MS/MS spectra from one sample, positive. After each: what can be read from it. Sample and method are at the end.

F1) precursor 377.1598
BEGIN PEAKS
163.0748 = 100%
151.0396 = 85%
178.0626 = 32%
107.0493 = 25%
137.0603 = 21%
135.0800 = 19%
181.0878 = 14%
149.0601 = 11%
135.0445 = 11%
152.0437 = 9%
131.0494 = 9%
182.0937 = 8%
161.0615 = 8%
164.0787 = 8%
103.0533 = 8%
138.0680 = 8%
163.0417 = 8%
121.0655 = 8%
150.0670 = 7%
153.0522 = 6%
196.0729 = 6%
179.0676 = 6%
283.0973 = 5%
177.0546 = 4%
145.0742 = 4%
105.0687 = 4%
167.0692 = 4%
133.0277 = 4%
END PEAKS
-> Likely formula C20H24O7 ([M+H]+, ion C20H25O7+). Observed at 255 s.
Ranked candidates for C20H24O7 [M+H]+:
  COc1cc(C(=O)C(CO)Oc2ccc(CCCO)cc2OC)ccc1O (in silico) (0.14)
  other (0.86)
Annotated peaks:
  107.0493 C7H7O+
  121.0655 C8H9O+
  131.0494 C9H7O+
  135.0445 C8H7O2+
  135.0800 C9H11O+
  137.0603 C8H9O2+
  149.0601 C9H9O2+
  151.0396 C8H7O3+
  163.0748 C10H11O2+
  177.0546 C10H9O3+
  178.0626 C10H10O3+•
  283.0973 C17H15O4+ loss of C3H10O3

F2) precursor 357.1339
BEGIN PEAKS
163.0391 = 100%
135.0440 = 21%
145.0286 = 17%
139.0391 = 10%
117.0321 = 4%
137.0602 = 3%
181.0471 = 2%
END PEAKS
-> Ion formula C20H21O6+; adduct and structure open. Observed at 246 s.
Annotated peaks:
  135.0440 C8H7O2+
  139.0391 C7H7O3+
  145.0286 C9H5O2+
  163.0391 C9H7O3+ loss of C11H14O3

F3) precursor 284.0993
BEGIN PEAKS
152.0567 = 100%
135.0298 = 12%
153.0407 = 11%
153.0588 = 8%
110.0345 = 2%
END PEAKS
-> Likely formula C10H13N5O5 ([M+H]+, ion C10H14N5O5+). Class: Purine nucleosides. Observed at 24 s.
Ranked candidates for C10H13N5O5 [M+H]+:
  Guanosine, Nc1nc2c(ncn2C2OC(CO)C(O)C2O)c(=O)[nH]1 (0.43)
  other (0.57)
Annotated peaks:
  152.0567 C5H6N5O+ loss of C5H8O4
  153.0407 C5H5N4O2+ loss of C5H9NO3

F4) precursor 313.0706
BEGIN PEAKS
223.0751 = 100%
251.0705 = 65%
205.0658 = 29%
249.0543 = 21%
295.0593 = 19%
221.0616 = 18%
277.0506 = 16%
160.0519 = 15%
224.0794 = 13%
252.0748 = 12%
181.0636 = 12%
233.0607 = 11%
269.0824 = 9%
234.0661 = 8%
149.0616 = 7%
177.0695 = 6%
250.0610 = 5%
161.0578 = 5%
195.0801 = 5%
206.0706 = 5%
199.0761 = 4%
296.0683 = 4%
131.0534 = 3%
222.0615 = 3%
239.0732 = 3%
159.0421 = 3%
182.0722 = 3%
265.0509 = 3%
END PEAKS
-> Likely formula C17H12O6 ([M+H]+, ion C17H13O6+). Class: Naphthalenes. Observed at 237 s.
Annotated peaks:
  160.0519 C10H8O2+•
  177.0695 C14H9+ loss of C3H4O6
  195.0801 C14H11O+ loss of C3H2O5
  205.0658 C15H9O+ loss of C2H4O5
  223.0751 C15H11O2+ loss of C2H2O4
  233.0607 C16H9O2+ loss of CH4O4
  249.0543 C16H9O3+ loss of CH2O2 + H2O
  251.0705 C16H11O3+ loss of CH2O3
  277.0506 C17H9O4+ loss of 2 H2O

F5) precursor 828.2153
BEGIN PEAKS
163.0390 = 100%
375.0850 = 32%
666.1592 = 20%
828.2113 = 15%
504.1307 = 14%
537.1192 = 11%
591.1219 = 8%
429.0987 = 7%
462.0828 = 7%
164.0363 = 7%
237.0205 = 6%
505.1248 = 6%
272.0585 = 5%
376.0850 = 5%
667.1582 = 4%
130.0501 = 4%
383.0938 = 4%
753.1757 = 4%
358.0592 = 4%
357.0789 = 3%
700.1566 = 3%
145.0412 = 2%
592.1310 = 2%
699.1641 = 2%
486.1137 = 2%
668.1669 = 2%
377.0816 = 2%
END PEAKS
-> No annotation. Observed at 215 s.

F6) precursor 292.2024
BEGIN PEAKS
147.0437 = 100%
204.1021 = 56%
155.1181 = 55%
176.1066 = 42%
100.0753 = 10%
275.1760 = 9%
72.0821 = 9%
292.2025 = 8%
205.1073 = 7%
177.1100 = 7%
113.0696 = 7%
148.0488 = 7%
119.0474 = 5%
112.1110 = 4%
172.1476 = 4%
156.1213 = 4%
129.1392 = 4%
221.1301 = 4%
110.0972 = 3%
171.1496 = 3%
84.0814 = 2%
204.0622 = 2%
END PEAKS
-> Ion formula C16H26N3O2+; adduct and structure open. Observed at 178 s.
Annotated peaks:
  100.0753 C5H10NO+ loss of C11H16N2O
  147.0437 C9H7O2+ loss of C7H19N3
  155.1181 C8H15N2O+ loss of C8H11NO
  176.1066 C11H14NO+ loss of C5H12N2O
  204.1021 C12H14NO2+ loss of C4H12N2
  275.1760 C16H23N2O2+ loss of NH3
  292.2025 C16H26N3O2+ (precursor)

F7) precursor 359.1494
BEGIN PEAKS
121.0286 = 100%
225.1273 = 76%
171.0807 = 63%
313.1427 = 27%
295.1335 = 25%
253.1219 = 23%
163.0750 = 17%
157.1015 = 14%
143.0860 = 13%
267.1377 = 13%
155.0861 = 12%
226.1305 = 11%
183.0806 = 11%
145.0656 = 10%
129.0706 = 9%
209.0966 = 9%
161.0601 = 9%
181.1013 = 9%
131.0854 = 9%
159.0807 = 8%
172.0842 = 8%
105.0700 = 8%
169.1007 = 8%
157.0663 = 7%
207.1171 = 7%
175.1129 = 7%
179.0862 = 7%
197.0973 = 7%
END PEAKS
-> Likely formula C20H22O6 ([M+H]+, ion C20H23O6+). Observed at 298 s.
Annotated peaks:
  105.0700 C8H9+
  121.0286 C7H5O2+
  129.0706 C10H9+
  131.0854 C10H11+
  143.0860 C11H11+
  145.0656 C10H9O+
  155.0861 C12H11+
  157.1015 C12H13+
  159.0807 C11H11O+
  161.0601 C10H9O2+ loss of C10H14O4
  163.0750 C10H11O2+ loss of C10H12O4
  169.1007 C13H13+ loss of C7H10O6
  171.0807 C12H11O+ loss of C8H12O5
  175.1129 C12H15O+ loss of C8H8O5
  179.0862 C14H11+ loss of C6H12O6
  181.1013 C14H13+ loss of C6H10O6
  183.0806 C13H11O+ loss of C7H12O5
  197.0973 C14H13O+ loss of C6H10O5
  207.1171 C16H15+ loss of C4H8O6
  209.0966 C15H13O+ loss of C5H10O5
  225.1273 C16H17O+ loss of C4H6O5
  253.1219 C17H17O2+ loss of C3H6O4
  267.1377 C18H19O2+ loss of C2H4O4
  295.1335 C19H19O3+ loss of CH2O2 + H2O
  313.1427 C19H21O4+ loss of CH2O2

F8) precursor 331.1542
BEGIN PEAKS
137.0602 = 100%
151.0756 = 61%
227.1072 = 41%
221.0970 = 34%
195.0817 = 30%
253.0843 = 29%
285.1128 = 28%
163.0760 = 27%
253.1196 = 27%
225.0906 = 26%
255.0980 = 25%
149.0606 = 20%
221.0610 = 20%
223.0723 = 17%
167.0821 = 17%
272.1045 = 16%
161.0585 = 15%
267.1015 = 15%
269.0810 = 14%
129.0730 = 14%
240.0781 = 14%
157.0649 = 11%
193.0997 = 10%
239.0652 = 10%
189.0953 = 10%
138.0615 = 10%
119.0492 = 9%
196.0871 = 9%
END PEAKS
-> Likely formula C19H22O5 ([M+H]+, ion C19H23O5+). Observed at 262 s.
Annotated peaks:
  119.0492 C8H7O+
  137.0602 C8H9O2+ loss of C11H14O3
  149.0606 C9H9O2+ loss of C10H14O3
  151.0756 C9H11O2+ loss of C10H12O3
  157.0649 C11H9O+ loss of C8H14O4
  163.0760 C10H11O2+ loss of C9H12O3
  195.0817 C14H11O+ loss of C5H12O4
  221.0970 C16H13O+ loss of C3H10O4
  225.0906 C15H13O2+ loss of C4H10O3
  227.1072 C15H15O2+ loss of C4H8O3
  240.0781 C15H12O3+•
  267.1015 C17H15O3+ loss of C2H8O2
  269.0810 C16H13O4+ loss of C3H10O
  272.1045 C16H16O4+•
  285.1128 C17H17O4+ loss of C2H6O

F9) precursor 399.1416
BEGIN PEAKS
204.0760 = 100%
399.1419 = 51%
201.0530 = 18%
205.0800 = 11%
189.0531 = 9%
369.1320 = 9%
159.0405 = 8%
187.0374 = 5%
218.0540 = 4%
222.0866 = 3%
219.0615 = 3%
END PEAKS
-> Likely formula C20H24O7 ([M+Na]+, ion C20H24NaO7+). Observed at 255 s.
Ranked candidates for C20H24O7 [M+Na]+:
  COc1cc(C(=O)C(CO)Oc2ccc(CCCO)cc2OC)ccc1O (in silico) (0.21)
  other (0.79)
Annotated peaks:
  187.0374 C9H8NaO3+
  189.0531 C9H10NaO3+
  201.0530 C10H10NaO3+ loss of C10H14O4
  204.0760 C10H13NaO3+•
  369.1320 C19H22NaO6+ loss of CH2O
  399.1419 C20H24NaO7+ (precursor)

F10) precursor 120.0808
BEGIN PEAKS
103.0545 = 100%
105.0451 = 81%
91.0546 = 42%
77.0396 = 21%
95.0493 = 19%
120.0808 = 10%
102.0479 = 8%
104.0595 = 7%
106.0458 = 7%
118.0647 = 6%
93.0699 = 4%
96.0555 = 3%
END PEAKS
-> Ion formula C8H10N+; adduct and structure open. Possibly formed in the source. Observed at 31 s.
Annotated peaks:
  77.0396 C6H5+ loss of C2H5N
  91.0546 C7H7+ loss of CH3N
  103.0545 C8H7+ loss of NH3
  120.0808 C8H10N+ (precursor)

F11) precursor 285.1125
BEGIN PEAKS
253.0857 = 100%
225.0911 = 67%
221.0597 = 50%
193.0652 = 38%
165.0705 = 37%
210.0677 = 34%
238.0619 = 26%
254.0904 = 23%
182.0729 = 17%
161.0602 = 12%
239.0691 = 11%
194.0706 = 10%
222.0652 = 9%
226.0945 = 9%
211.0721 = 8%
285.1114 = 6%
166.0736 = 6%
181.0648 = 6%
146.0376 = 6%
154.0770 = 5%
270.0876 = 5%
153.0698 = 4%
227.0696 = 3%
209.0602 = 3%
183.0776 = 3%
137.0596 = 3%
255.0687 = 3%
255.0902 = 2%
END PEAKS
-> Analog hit: 3,4,6-trimethoxyphenanthrene-2,7-diol | COc1cc2c(ccc3cc(O)c(OC)c(OC)c32)cc1O | [M+H]+ | delta -15.9949 | -O. That gives C17H16O4 ([M+H]+). The formula is firmer than the structure. Observed at 250 s.
Annotated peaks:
  153.0698 C12H9+ loss of C5H8O4
  165.0705 C13H9+ loss of C4H8O4
  181.0648 C13H9O+ loss of C4H8O3
  182.0729 C13H10O+•
  193.0652 C14H9O+ loss of C3H8O3
  209.0602 C14H9O2+ loss of C3H8O2
  210.0677 C14H10O2+•
  225.0911 C15H13O2+ loss of C2H4O2
  227.0696 C14H11O3+ loss of C3H6O
  238.0619 C15H10O3+•
  253.0857 C16H13O3+ loss of CH4O
  285.1114 C17H17O4+ (precursor)

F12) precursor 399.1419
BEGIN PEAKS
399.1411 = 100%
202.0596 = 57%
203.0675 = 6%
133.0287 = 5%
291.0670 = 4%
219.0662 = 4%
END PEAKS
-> Likely formula C20H24O7 ([M+Na]+, ion C20H24NaO7+). Observed at 227 s.
Ranked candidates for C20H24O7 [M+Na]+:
  COc1cc(C(O)C(CO)Oc2ccc(C=CCO)cc2OC)ccc1O (0.39)
  other (0.61)
Annotated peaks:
  133.0287 C8H5O2+
  202.0596 C10H11NaO3+•
  203.0675 C10H12NaO3+ loss of C10H12O4
  219.0662 C12H11O4+ loss of C8H13NaO3
  399.1411 C20H24NaO7+ (precursor)

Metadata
Source given for the study: food metagenome
Mass spectrometer: maXis
Study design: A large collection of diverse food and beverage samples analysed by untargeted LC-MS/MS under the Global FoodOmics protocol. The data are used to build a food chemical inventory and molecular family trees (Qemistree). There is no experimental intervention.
Material: black chia seeds
Dataset: GFOP - subsets - Qemistree
Keywords: food, global foodomics
